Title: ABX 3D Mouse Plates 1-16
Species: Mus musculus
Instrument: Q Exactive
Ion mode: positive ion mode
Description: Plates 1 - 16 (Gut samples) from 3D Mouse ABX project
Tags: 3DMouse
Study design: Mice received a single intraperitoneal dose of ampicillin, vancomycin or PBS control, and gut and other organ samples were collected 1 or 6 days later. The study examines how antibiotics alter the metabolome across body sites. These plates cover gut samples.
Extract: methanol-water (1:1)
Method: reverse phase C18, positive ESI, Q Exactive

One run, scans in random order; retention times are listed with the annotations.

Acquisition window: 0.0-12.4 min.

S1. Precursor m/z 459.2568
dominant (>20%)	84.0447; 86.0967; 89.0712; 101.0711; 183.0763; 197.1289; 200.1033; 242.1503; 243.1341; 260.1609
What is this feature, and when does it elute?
Ion C19H35N6O7+, likely [M+H]+ of C19H34N6O7; structure open. Likely class: Polypeptides. tR 0.7 min.
Chance of each structure for C19H34N6O7 [M+H]+: CC(C)CC(NC(=O)C(CCC(N)=O)NC(=O)C(CCC(N)=O)NC(=O)C(C)N)C(=O)O (in silico), p=15%; CCC(C)C(NC(=O)C(CCC(N)=O)NC(=O)C(CCC(N)=O)NC(=O)C(C)N)C(=O)O (in silico), p=5%; none of these, p=80%
Fragment ions: m/z 84.0447 C4H6NO+; m/z 86.0967 C5H12N+; m/z 89.0712 C3H9N2O+; m/z 101.0711 C4H9N2O+; m/z 183.0763 C8H11N2O3+; m/z 197.1289 C10H17N2O2+; m/z 200.1033 C8H14N3O3+; m/z 242.1503 C11H20N3O3+; m/z 243.1341 C11H19N2O4+; m/z 260.1609 C11H22N3O4+

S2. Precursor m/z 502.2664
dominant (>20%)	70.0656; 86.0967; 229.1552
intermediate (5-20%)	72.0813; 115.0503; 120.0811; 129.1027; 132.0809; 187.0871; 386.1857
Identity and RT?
Ion C25H36N5O6+, likely [M+H]+ of C25H35N5O6; structure open. tR 3.3 min.
Chance of each structure for C25H35N5O6 [M+H]+: CCC(C)C(NC(=O)C1CCCN1C(=O)C(Cc1c[nH]c2ccccc12)NC(=O)C(N)CO)C(=O)O (in silico), p=14%; CC(C)CC(NC(=O)C1CCCN1C(=O)C(Cc1c[nH]c2ccccc12)NC(=O)C(N)CO)C(=O)O (in silico), p=5%; none of these, p=81%
Fragment ions: m/z 70.0656 C4H8N+; m/z 72.0813 C4H10N+; m/z 86.0967 C5H12N+; m/z 115.0503 C4H7N2O2+; m/z 120.0811 C8H10N+; m/z 129.1027 C6H13N2O+; m/z 132.0809 C9H10N+; m/z 187.0871 C11H11N2O+; m/z 229.1552 C11H21N2O3+; m/z 386.1857 C24H24N3O2+

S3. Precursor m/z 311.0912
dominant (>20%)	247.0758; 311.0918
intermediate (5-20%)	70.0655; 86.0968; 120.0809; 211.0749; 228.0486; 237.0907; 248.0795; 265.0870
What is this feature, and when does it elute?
Ion C18H15O5+, likely [M+H]+ of C18H14O5; structure open. tR 3.1 min.
Fragment ions: m/z 211.0749 C14H11O2+; m/z 237.0907 C16H13O2+; m/z 247.0758 C17H11O2+; m/z 265.0870 C17H13O3+; m/z 311.0918 C18H15O5+ precursor

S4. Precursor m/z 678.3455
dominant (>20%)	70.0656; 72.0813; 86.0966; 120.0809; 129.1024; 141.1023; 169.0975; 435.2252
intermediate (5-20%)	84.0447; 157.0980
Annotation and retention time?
Ion C31H48N7O10+, likely [M+H]+ of C31H47N7O10; structure open. Likely class: Polypeptides. tR 2.7 min.
Chance of each structure for C31H47N7O10 [M+H]+: CC(NC(=O)C1CCCN1C(=O)C(CO)NC(=O)C(NC(=O)CN)C(C)C)C(=O)NC(C(=O)NC(Cc1ccccc1)C(=O)O)C(C)O (in silico), p=18%; none of these, p=82%
Fragment ions: m/z 70.0656 C4H8N+; m/z 72.0813 C4H10N+; m/z 84.0447 C4H6NO+; m/z 86.0966 C5H12N+; m/z 120.0809 C8H10N+; m/z 129.1024 C6H13N2O+; m/z 141.1023 C7H13N2O+; m/z 157.0980 C7H13N2O2+; m/z 169.0975 C8H13N2O2+

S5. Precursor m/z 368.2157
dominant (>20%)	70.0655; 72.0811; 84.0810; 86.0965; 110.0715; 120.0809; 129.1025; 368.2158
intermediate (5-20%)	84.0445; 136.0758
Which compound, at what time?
Ion C16H31N3NaO5+, likely [M+Na]+ of C16H31N3O5; structure open. Likely class: Polypeptides. This ion alone may not settle the call. tR 2.0 min.
Fragment ions: m/z 70.0655 C4H8N+; m/z 72.0811 C4H10N+; m/z 84.0445 C4H6NO+; m/z 84.0810 C5H10N+; m/z 86.0965 C5H12N+; m/z 110.0715 C5H8N3+; m/z 120.0809 C8H10N+; m/z 129.1025 C6H13N2O+; m/z 136.0758 C8H10NO+; m/z 368.2158 C16H31N3NaO5+ precursor

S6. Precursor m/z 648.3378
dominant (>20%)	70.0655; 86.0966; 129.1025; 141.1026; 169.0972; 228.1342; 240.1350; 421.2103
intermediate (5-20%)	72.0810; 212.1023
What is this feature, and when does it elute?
Ion C30H46N7O9+, likely [M+H]+ of C30H45N7O9; structure open. tR 2.4 min.
Chance of each structure for C30H45N7O9 [M+H]+: CC(C)CC(N)C(=O)NC(CC(N)=O)C(=O)N1CCCC1C(=O)NC(C)C(=O)NC(C)C(=O)NC(Cc1ccc(O)cc1)C(=O)O (in silico), p=15%; none of these, p=85%
Fragment ions: m/z 70.0655 C4H8N+; m/z 72.0810 C4H10N+; m/z 86.0966 C5H12N+; m/z 129.1025 C6H13N2O+; m/z 141.1026 C7H13N2O+; m/z 169.0972 C8H13N2O2+; m/z 228.1342 C10H18N3O3+; m/z 240.1350 C11H18N3O3+

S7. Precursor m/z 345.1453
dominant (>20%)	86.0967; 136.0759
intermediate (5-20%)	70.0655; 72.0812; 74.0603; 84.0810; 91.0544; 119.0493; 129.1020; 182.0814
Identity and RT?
[M+H]+ of C18H20N2O5: Tyr-Tyr, NC(Cc1ccc(O)cc1)C(=O)NC(Cc1ccc(O)cc1)C(=O)O, or an isomer much like it. Likely class: Carboxylic acids and derivatives. tR 0.7 min.
Chance of each structure for C18H20N2O5 [M+H]+: Tyr-Tyr, NC(Cc1ccc(O)cc1)C(=O)NC(Cc1ccc(O)cc1)C(=O)O, p=91%; none of these, p=9%
Fragment ions: m/z 70.0655 C4H8N+; m/z 72.0812 C4H10N+; m/z 74.0603 C3H8NO+; m/z 84.0810 C5H10N+; m/z 86.0967 C5H12N+; m/z 91.0544 C7H7+; m/z 119.0493 C8H7O+; m/z 129.1020 C6H13N2O+; m/z 136.0759 C8H10NO+; m/z 182.0814 C9H12NO3+

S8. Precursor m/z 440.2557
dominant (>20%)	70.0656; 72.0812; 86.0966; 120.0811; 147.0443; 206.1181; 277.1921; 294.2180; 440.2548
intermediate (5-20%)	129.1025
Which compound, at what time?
Ion C25H34N3O4+, likely [M+H]+ of C25H33N3O4; structure open. tR 2.8 min.
Chance of each structure for C25H33N3O4 [M+H]+: O=C(C=Cc1ccc(O)cc1)NCCCCNCCCNC(=O)CCc1ccc(O)cc1 (in silico), p=6%; NCCCCN(CCCNC(=O)CCc1ccc(O)cc1)C(=O)C=Cc1ccc(O)cc1 (in silico), p=4%; none of these, p=90%
Fragment ions: m/z 70.0656 C4H8N+; m/z 72.0812 C4H10N+; m/z 86.0966 C5H12N+; m/z 120.0811 C8H10N+; m/z 129.1025 C6H13N2O+; m/z 147.0443 C9H7O2+; m/z 206.1181 C12H16NO2+; m/z 277.1921 C16H25N2O2+; m/z 294.2180 C16H28N3O2+; m/z 440.2548 C25H34N3O4+ precursor

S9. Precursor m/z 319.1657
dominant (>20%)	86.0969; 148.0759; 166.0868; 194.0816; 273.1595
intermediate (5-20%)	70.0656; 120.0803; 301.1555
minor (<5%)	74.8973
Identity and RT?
Ion C17H23N2O4+, likely [M+H]+ of C17H22N2O4; structure open. tR 3.5 min.
Fragment ions: m/z 70.0656 C4H8N+; m/z 86.0969 C5H12N+; m/z 120.0803 C8H10N+; m/z 148.0759 C9H10NO+; m/z 166.0868 C9H12NO2+; m/z 194.0816 C10H12NO3+; m/z 273.1595 C16H21N2O2+; m/z 301.1555 C17H21N2O3+

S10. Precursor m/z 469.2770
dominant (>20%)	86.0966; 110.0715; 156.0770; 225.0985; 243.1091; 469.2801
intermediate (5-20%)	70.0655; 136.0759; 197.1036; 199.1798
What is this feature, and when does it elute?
Ion formula C21H37N6O6+; adduct and structure open. Likely class: Polypeptides. tR 0.5 min.
Fragment ions: m/z 70.0655 C4H8N+; m/z 86.0966 C5H12N+; m/z 110.0715 C5H8N3+; m/z 136.0759 C8H10NO+; m/z 156.0770 C6H10N3O2+; m/z 197.1036 C8H13N4O2+; m/z 225.0985 C9H13N4O3+; m/z 243.1091 C9H15N4O4+; m/z 469.2801 C21H37N6O6+ precursor

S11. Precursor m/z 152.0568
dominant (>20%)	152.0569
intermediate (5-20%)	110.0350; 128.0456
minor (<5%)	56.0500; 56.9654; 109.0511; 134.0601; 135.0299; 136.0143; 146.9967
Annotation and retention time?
Ion formula C5H6N5O+; adduct and structure open. Likely class: Imidazopyrimidines. tR 0.4 min.
Fragment ions: m/z 56.0500 C3H6N+; m/z 109.0511 C4H5N4+; m/z 110.0350 C4H4N3O+; m/z 135.0299 C5H3N4O+; m/z 152.0569 C5H6N5O+ precursor

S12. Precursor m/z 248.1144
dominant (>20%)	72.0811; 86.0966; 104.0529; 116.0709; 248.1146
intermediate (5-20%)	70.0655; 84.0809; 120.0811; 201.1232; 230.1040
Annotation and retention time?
Formula only (level 4): C11H13N5O2, [M+H]+. tR 0.6 min.
Fragment ions: m/z 70.0655 C4H8N+; m/z 72.0811 C4H10N+; m/z 84.0809 C5H10N+; m/z 116.0709 C5H10NO2+; m/z 120.0811 C8H10N+; m/z 230.1040 C11H12N5O+; m/z 248.1146 C11H14N5O2+ precursor

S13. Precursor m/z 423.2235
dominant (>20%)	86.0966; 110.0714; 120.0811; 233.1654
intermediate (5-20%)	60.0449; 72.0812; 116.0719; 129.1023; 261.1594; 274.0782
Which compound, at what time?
Ion C20H31N4O6+, likely [M+H]+ of C20H30N4O6; structure open. Likely class: Polypeptides. tR 1.6 min.
Chance of each structure for C20H30N4O6 [M+H]+: CCC(C)C(NC(=O)C(N)Cc1ccccc1)C(=O)NC(CO)C(=O)NCC(=O)O (in silico), p=18%; none of these, p=82%
Fragment ions: m/z 60.0449 C2H6NO+; m/z 72.0812 C4H10N+; m/z 86.0966 C5H12N+; m/z 110.0714 C5H8N3+; m/z 120.0811 C8H10N+; m/z 129.1023 C6H13N2O+; m/z 233.1654 C14H21N2O+; m/z 261.1594 C15H21N2O2+

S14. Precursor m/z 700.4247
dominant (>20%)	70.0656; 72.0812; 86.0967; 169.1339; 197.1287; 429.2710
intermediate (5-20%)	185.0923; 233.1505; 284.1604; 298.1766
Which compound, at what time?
Ion C32H58N7O10+, likely [M+H]+ of C32H57N7O10; structure open. tR 3.1 min.
Fragment ions: m/z 70.0656 C4H8N+; m/z 72.0812 C4H10N+; m/z 86.0967 C5H12N+; m/z 169.1339 C9H17N2O+; m/z 185.0923 C8H13N2O3+; m/z 197.1287 C10H17N2O2+; m/z 284.1604 C13H22N3O4+

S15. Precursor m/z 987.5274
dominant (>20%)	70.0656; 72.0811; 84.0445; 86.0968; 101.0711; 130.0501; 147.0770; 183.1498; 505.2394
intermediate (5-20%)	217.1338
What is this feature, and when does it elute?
Ion formula C45H71N12O13+; adduct and structure open. This ion alone may not settle the call. tR 3.2 min.
Fragment ions: m/z 70.0656 C4H8N+; m/z 72.0811 C4H10N+; m/z 84.0445 C4H6NO+; m/z 86.0968 C5H12N+; m/z 101.0711 C4H9N2O+; m/z 130.0501 C5H8NO3+; m/z 147.0770 C5H11N2O3+; m/z 183.1498 C10H19N2O+; m/z 217.1338 C13H17N2O+

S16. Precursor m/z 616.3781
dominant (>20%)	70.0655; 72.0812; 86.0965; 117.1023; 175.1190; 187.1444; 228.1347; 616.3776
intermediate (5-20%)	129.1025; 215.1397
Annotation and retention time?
Ion C26H50N9O8+, likely [M+H]+ of C26H49N9O8; structure open. Likely class: Polypeptides. tR 0.5 min.
Fragment ions: m/z 70.0655 C4H8N+; m/z 72.0812 C4H10N+; m/z 86.0965 C5H12N+; m/z 117.1023 C5H13N2O+; m/z 129.1025 C6H13N2O+; m/z 175.1190 C6H15N4O2+; m/z 187.1444 C9H19N2O2+; m/z 215.1397 C10H19N2O3+; m/z 228.1347 C10H18N3O3+; m/z 616.3776 C26H50N9O8+ precursor

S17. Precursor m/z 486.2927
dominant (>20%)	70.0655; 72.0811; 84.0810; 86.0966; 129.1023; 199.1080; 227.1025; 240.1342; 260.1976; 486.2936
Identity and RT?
Ion C22H40N5O7+, likely [M+H]+ of C22H39N5O7; structure open. Likely class: Polypeptides. tR 2.6 min.
Chance of each structure for C22H39N5O7 [M+H]+: CCC(C)C(NC(=O)C(CCCCN)NC(=O)C(CCC(=O)O)NC(=O)C1CCCN1)C(=O)O (in silico), p=7%; CC(C)CC(NC(=O)C(CCCCN)NC(=O)C(CCC(=O)O)NC(=O)C1CCCN1)C(=O)O (in silico), p=5%; none of these, p=88%
Fragment ions: m/z 70.0655 C4H8N+; m/z 72.0811 C4H10N+; m/z 84.0810 C5H10N+; m/z 86.0966 C5H12N+; m/z 129.1023 C6H13N2O+; m/z 199.1080 C9H15N2O3+; m/z 227.1025 C10H15N2O4+; m/z 240.1342 C11H18N3O3+; m/z 260.1976 C12H26N3O3+; m/z 486.2936 C22H40N5O7+ precursor

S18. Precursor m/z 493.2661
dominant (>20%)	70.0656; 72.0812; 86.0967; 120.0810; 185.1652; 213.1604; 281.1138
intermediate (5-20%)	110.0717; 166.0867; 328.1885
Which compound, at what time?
Ion C24H37N4O7+, likely [M+H]+ of C24H36N4O7; structure open. Likely class: Polypeptides. tR 3.1 min.
Chance of each structure for C24H36N4O7 [M+H]+: CC(C)CC(NC(=O)C(N)C(C)C)C(=O)NC(CC(=O)O)C(=O)NC(Cc1ccccc1)C(=O)O (in silico), p=15%; none of these, p=85%
Fragment ions: m/z 70.0656 C4H8N+; m/z 72.0812 C4H10N+; m/z 86.0967 C5H12N+; m/z 110.0717 C5H8N3+; m/z 120.0810 C8H10N+; m/z 166.0867 C9H12NO2+; m/z 185.1652 C10H21N2O+; m/z 213.1604 C11H21N2O2+; m/z 281.1138 C13H17N2O5+

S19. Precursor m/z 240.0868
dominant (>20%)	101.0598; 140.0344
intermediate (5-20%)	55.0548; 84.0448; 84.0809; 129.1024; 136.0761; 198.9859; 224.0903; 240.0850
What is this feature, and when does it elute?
Ion C11H14NO5+, likely [M+H]+ of C11H13NO5; structure open. Likely class: Pyridines and derivatives. tR 0.4 min.
Fragment ions: m/z 55.0548 C4H7+; m/z 84.0448 C4H6NO+; m/z 84.0809 C5H10N+; m/z 101.0598 C5H9O2+; m/z 136.0761 C8H10NO+; m/z 140.0344 C6H6NO3+; m/z 240.0850 C11H14NO5+ precursor

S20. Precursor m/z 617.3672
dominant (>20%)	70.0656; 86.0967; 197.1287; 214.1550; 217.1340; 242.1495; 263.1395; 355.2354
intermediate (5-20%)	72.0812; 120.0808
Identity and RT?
Ion C31H49N6O7+, likely [M+H]+ of C31H48N6O7; structure open. Likely class: Polypeptides. tR 3.7 min.
Fragment ions: m/z 70.0656 C4H8N+; m/z 72.0812 C4H10N+; m/z 86.0967 C5H12N+; m/z 120.0808 C8H10N+; m/z 197.1287 C10H17N2O2+; m/z 214.1550 C10H20N3O2+; m/z 217.1340 C13H17N2O+; m/z 242.1495 C11H20N3O3+; m/z 263.1395 C14H19N2O3+; m/z 355.2354 C17H31N4O4+
